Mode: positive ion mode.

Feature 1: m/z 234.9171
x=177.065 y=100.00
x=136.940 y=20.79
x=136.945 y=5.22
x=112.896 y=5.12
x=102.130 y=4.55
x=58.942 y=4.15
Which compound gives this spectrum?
Not annotated. Eluted at 42 s.

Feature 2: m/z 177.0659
x=177.065 y=100.00 C9H9N2O2+ precursor
x=132.044 y=18.70 C8H6NO+ (loss of CH3NO)
x=104.049 y=18.08 C7H6N+ (loss of C2H3NO2)
x=160.039 y=14.38 C9H6NO2+ (loss of NH3)
x=159.055 y=2.16 C9H7N2O+ (loss of H2O)
x=131.060 y=0.81 C8H7N2+ (loss of CH2O2)
Annotation?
Ion formula C9H9N2O2+; adduct and structure open. Eluted at 40 s.

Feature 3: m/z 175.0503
x=147.055 y=100.00 C8H7N2O+ (loss of CO)
x=175.050 y=96.88 C9H7N2O2+ precursor
x=119.060 y=15.78 C7H7N2+ (loss of C2O2)
x=120.044 y=4.75 C7H6NO+ (loss of C2HNO)
x=92.049 y=3.18
Annotation?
Ion formula C9H7N2O2+; adduct and structure open. Eluted at 41 s.

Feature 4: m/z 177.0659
x=177.065 y=100.00 C9H9N2O2+ precursor
x=104.049 y=17.88 C7H6N+ (loss of C2H3NO2)
x=132.044 y=17.16 C8H6NO+ (loss of CH3NO)
x=160.039 y=12.81 C9H6NO2+ (loss of NH3)
x=159.055 y=2.30 C9H7N2O+ (loss of H2O)
x=131.060 y=0.86 C8H7N2+ (loss of CH2O2)
Identity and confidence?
Ion C9H9N2O2+, likely [M+H]+ of C9H8N2O2; structure open. Eluted at 46 s.

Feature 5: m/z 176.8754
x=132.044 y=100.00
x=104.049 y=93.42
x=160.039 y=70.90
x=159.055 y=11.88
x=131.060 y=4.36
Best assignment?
Unassigned. Eluted at 42 s.

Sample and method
MS platform: Thermo Fusion
Method: positive ion mode
Run type: standard
Material: metabolite standards
Data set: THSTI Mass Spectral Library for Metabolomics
Tags: metabolomics, standards
